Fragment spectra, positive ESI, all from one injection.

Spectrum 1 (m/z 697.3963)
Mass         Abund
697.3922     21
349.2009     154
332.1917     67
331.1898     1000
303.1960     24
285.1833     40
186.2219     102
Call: Unknown. RT 313 s.

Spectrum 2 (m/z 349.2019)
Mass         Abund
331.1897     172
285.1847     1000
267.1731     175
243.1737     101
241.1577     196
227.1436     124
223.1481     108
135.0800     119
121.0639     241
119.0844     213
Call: The ion is C20H29O5+. RT 314 s.
Peak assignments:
119.0844 = C9H11+
121.0639 = C8H9O+
135.0800 = C9H11O+
223.1481 = C17H19+
241.1577 = C17H21O+
243.1737 = C17H23O+
267.1731 = C19H23O+ (CH6O4 lost)
285.1847 = C19H25O2+ (CH2O2 + H2O lost)
331.1897 = C20H27O4+ (H2O lost)

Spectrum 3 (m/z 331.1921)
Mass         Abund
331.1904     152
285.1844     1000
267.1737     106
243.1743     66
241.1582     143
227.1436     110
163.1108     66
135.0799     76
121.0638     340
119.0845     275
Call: Level 3: related to the [M+H]+ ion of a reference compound, CC1=CC(=O)CC2C1CCC(C)C21COC(c2ccoc2)C1=O, with +CH4 (+16.0313 Da). 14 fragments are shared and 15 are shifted. Formula C20H26O4, [M+H]+. Treat the relationship as a lead only. May be an in-source fragment of scan 1. RT 314 s.
Peak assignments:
119.0845 = C9H11+
121.0638 = C8H9O+
241.1582 = C17H21O+ (C3H6O3 lost)
243.1743 = C17H23O+ (C3H4O3 lost)
267.1737 = C19H23O+ (CH2O2 + H2O lost)
285.1844 = C19H25O2+ (CH2O2 lost)
331.1904 = precursor

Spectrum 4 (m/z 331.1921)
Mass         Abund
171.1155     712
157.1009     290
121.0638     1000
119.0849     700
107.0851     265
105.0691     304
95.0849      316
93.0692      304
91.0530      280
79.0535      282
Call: The ion is C20H27O4+. May be an in-source fragment of scan 1. RT 314 s.
Peak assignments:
79.0535 = C6H7+
91.0530 = C7H7+
93.0692 = C7H9+
95.0849 = C7H11+
105.0691 = C8H9+
107.0851 = C8H11+
119.0849 = C9H11+
121.0638 = C8H9O+
157.1009 = C12H13+
171.1155 = C13H15+

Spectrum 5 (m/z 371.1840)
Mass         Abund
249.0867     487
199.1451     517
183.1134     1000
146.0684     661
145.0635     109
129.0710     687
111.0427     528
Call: Ion C20H28NaO5+, likely [M+Na]+ of C20H28O5; structure open. Another ion of the same compound would help confirm this. RT 315 s.
Peak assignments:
111.0427 = C6H7O2+
145.0635 = C10H9O+

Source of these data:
Organism: Aspergillus parvulus
Mass spectrometer: 6545 Q-TOF LC/MS
Study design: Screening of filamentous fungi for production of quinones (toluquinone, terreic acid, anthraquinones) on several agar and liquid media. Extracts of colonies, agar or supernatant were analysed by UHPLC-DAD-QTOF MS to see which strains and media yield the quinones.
Run details: medium: malt extract autolysate agar (Oxoid); strain: IBT 22039; setting: agar plate screening
Data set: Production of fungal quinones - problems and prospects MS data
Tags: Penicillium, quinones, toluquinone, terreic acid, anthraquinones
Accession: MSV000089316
